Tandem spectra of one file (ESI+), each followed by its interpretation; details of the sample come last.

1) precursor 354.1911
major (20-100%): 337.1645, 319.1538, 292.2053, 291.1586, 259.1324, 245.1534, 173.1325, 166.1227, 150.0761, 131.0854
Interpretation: Ion formula C18H28NO6+; adduct and structure open. Confidence 1.00. RT = 431 s

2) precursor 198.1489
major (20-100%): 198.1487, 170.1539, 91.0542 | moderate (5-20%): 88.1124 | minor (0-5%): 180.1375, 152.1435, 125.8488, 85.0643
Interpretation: Ion formula C11H20NO2+; adduct and structure open. May be an in-source fragment. Confidence 1.00. RT = 429 s

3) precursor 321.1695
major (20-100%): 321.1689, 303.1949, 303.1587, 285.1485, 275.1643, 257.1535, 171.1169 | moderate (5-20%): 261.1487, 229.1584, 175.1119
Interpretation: Ion C18H25O5+, likely [M+H]+ of C18H24O5; structure open. Confidence 0.90. RT = 427 s

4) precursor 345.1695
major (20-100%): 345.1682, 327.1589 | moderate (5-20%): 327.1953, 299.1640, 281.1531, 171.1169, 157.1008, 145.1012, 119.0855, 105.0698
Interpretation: Assigned ions: 327.1589 C20H23O4+, 299.1640 C19H23O3+, 281.1531 C19H21O2+, 171.1169 C13H15+. Ion formula C20H25O5+; adduct and structure open. Confidence 1.00. RT = 427 s

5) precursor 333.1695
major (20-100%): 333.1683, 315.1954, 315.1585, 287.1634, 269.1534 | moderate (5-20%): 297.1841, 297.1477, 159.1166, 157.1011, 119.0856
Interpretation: Main product ions: 315.1585 C19H23O4+, 269.1534 C18H21O2+. Ion formula C19H25O5+; adduct and structure open. Confidence 1.00. RT = 428 s

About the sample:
Source given for the study: environmental samples
MS platform: Q Exactive
Method: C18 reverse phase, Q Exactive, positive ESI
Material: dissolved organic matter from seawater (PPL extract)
Extract: solid phase extraction (PPL), methanol
Study: Lab ETNP 2017 and 2018
